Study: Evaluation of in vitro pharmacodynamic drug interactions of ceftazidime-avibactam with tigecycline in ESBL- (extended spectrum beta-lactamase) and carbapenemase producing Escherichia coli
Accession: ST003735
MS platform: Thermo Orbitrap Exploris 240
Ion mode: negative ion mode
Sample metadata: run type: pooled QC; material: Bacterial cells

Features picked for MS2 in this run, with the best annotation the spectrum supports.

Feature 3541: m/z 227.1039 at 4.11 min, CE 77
strong (>30%): 183.113 [C9H15N2O2-] 227.104 [C10H15N2O4- precursor] 82.030 [C4H4NO-]
ID: Ion C10H15N2O4-, likely [M-H]- of C10H16N2O4; structure open. (p = 0.94)

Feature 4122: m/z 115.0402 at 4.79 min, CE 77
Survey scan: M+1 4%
strong (>30%): 71.050 [C4H7O-] 115.040 [C5H7O3- precursor]
medium (5-30%): 97.030 [C5H5O2-] 60.052
ID: Ion C5H7O3-, likely [M-H]- of C5H8O3; structure open. (p = 0.91).
Chance of each structure for C5H8O3 [M-H]-: 30% 5-oxopentanoate, O=CCCCC(=O)O; 9% Levulinic acid, CC(=O)CCC(=O)O; 8% 4-hydroxypent-2-enoic acid, CC(O)C=CC(=O)O; 53% not listed

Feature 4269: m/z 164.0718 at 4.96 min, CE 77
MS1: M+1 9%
strong (>30%): 147.045 [C9H7O2-] 164.072 [C9H10NO2- precursor] 72.009 [C2H2NO2-]
medium (5-30%): 91.055 [C7H7-] 103.056 [C8H7-]
ID: The ion is C9H10NO2-. Class: Carboxylic acids and derivatives. (p = 1.00)

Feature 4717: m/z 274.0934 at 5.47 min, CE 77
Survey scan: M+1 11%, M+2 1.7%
strong (>30%): 89.025 [C3H5O3-] 274.094 [C11H16NO7- precursor]
medium (5-30%): 58.030 [C2H4NO-] 232.083 [C9H14NO6-] 71.014 [C3H3O2-] 100.041 [C4H6NO2-] 68.039 142.051 [C6H8NO3-] 122.956
ID: Ion C11H16NO7-, likely [M-H]- of C11H17NO7; structure open. (p = 0.96).
Chance of each structure for C11H17NO7 [M-H]-: 43% CC(O)=NC1C2OCC(O2)C(O)C1OC(C)C(=O)O; 6% CC(=O)NC1C2COC(O2)C(O)C1OC(C)C(=O)O; 51% not listed

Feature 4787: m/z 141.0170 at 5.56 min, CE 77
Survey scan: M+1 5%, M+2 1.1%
strong (>30%): 59.014 [C2H3O2-]
ID: The ion is C4H6NaO4-. Another ion of the same compound would help confirm this. (p = 0.90)

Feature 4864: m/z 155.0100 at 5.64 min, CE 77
strong (>30%): 111.020 [C4H3N2O2-]
medium (5-30%): 41.999 [CNO-] 90.944 147.998 127.867
ID: Ion C5H3N2O4-, likely [M-H]- of C5H4N2O4; structure open. (p = 0.97).
Chance of each structure for C5H4N2O4 [M-H]-: 16% Orotic acid, O=C(O)c1cc(O)nc(O)n1; 3% 2,4-dihydroxypyrimidine-5-carboxylic acid, O=C(O)c1c[nH]c(=O)[nH]c1=O; 3% 1H-pyrazole-3,5-dicarboxylic acid, O=C(O)c1cc(C(=O)O)[nH]n1; 78% not listed

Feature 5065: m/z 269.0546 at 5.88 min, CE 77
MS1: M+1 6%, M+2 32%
strong (>30%): 143.047 [C5H7N2O3-] 69.900 163.831
ID: The ion is C8H14ClN2O6-. Another ion of the same compound would help confirm this. (p = 0.94)

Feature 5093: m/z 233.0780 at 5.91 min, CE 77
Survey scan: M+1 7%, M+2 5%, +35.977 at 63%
strong (>30%): 143.047 [C5H7N2O3-] 115.052 [C4H7N2O2-]
medium (5-30%): 125.036 [C5H5N2O2-] 162.949 148.860
ID: The ion is C8H13N2O6-. (p = 0.96)

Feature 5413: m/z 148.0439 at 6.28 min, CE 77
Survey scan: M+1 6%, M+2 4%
strong (>30%): 46.996 [CH3S-]
weak (<5%): 148.044 [C5H10NO2S- precursor]
ID: Methionine, CSCCC(N)C(=O)O; C5H11NO2S, [M-H]-. No standard was run. Class: Carboxylic acids and derivatives. (p = 0.90).
Chance of each structure for C5H11NO2S [M-H]-: 90% Methionine, CSCCC(N)C(=O)O; 10% not listed

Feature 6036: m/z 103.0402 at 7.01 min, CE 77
strong (>30%): 57.035 [C3H5O-] 103.040 [C4H7O3- precursor]
medium (5-30%): 85.030 [C4H5O2-] 86.121
ID: The ion is C4H7O3-. (p = 0.99)

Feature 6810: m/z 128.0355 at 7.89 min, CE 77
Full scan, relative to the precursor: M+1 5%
strong (>30%): 128.036 [C5H6NO3- precursor]
weak (<5%): 84.046 [C4H6NO-] 82.030 [C4H4NO-]
ID: The ion is C5H6NO3-. Class: Carboxylic acids and derivatives. (p = 1.00)

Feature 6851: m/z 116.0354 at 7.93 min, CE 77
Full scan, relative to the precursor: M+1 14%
strong (>30%): 41.999 [CNO-] 72.046 [C3H6NO-] 98.025 [C4H4NO2-] 116.035 [C4H6NO3- precursor]
medium (5-30%): 74.025 [C2H4NO2-] 73.030 [C3H5O2-] 68.911
ID: The ion is C4H6NO3-. (p = 1.00)

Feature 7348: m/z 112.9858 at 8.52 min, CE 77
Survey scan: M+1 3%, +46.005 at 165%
strong (>30%): 68.996 [CF3-]
medium (5-30%): 41.999 112.986 [C2F3O2- precursor] 69.898
ID: Ion C2F3O2-, likely [M-H]- of C2HF3O2; structure open. Class: Carboxylic acids and derivatives. (p = 0.96).
Chance of each structure for C2HF3O2 [M-H]-: 49% Trifluoroacetic acid, O=C(O)C(F)(F)F; 10% 2,2-difluoro-2-hydroxyacetyl fluoride, O=C(F)C(O)(F)F; 5% difluoromethyl carbonofluoridate, O=C(F)OC(F)F; 36% not listed

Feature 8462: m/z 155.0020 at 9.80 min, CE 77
strong (>30%): 76.970 [CHO2S-] 59.014 [C2H3O2-] 57.037
ID: The ion is C3H7O5S-. (p = 0.90)

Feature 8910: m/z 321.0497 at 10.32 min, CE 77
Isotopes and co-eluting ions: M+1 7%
strong (>30%): 78.959 [O3P-] 125.036 [C5H5N2O2-]
medium (5-30%): 195.007 [C5H8O6P-] 96.970 [H2O4P-] 109.021
ID: The ion is C10H14N2O8P-. Class: Pyrimidine nucleotides. (p = 1.00)

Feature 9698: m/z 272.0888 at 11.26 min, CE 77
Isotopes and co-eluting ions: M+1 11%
strong (>30%): 143.047 [C5H7N2O3-] 128.036 [C5H6NO3-] 99.056 [C4H7N2O-]
medium (5-30%): 58.030 [C2H4NO-] 74.025 [C2H4NO2-] 210.089 [C9H12N3O3-] 146.047 [C5H8NO4-] 86.025 [C3H4NO2-] 76.073 129.049
weak (<5%): 228.192
ID: The ion is C10H14N3O6-. Class: Carboxylic acids and derivatives. (p = 1.00)

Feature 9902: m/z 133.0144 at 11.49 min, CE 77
strong (>30%): 115.004 [C4H3O4-] 71.014 [C3H3O2-] 133.014 [C4H5O5- precursor]
medium (5-30%): 43.019 [C2H3O-] 72.993 [C2HO3-]
ID: The ion is C4H5O5-. (p = 1.00)

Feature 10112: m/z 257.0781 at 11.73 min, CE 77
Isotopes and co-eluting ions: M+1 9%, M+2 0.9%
strong (>30%): 128.035 [C5H6NO3-]
medium (5-30%): 127.052 [C5H7N2O2-] 239.067 [C10H11N2O5-] 82.030 [C4H4NO-] 169.098 [C8H13N2O2-] 213.088 [C9H13N2O4-] 84.046 [C4H6NO-] 257.078 [C10H13N2O6- precursor] 113.072 [C5H9N2O-] 109.041 [C5H5N2O-] 195.078 [C9H11N2O3-] 109.077 [C6H9N2-]
weak (<5%): 59.014 110.025
ID: The ion is C10H13N2O6-. Class: Carboxylic acids and derivatives. (p = 1.00)

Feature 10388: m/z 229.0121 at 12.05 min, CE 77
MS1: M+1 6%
strong (>30%): 78.959 [O3P-]
medium (5-30%): 138.981 [C2H4O5P-] 96.970 [H2O4P-] 222.813
ID: Ion C5H10O8P-, likely [M-H]- of C5H11O8P; structure open. (p = 0.99).
Chance of each structure for C5H11O8P [M-H]-: 30% Ribose-5-phosphate, O=CC(O)C(O)C(O)COP(=O)(O)O; 10% Ribose 5-phosphate, O=P(O)(O)OCC1OC(O)C(O)C1O; 8% ribose 1-phosphate, O=P(O)(O)OC1OC(CO)C(O)C1O; 4% O=CC(OP(=O)(O)O)C(O)C(O)CO; 48% not listed

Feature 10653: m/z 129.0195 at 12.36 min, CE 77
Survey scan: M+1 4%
strong (>30%): 85.030 [C4H5O2-] 129.020 [C5H5O4- precursor] 101.025 [C4H5O3-]
medium (5-30%): 57.035 [C3H5O-] 101.974
ID: Ion C5H5O4-, likely [M-H]- of C5H6O4; structure open. (p = 0.92).
Chance of each structure for C5H6O4 [M-H]-: 28% 2,5-dioxopentanoic acid, O=CCCC(=O)C(=O)O; 4% O=C1CCC(C(=O)O)O1; 68% not listed
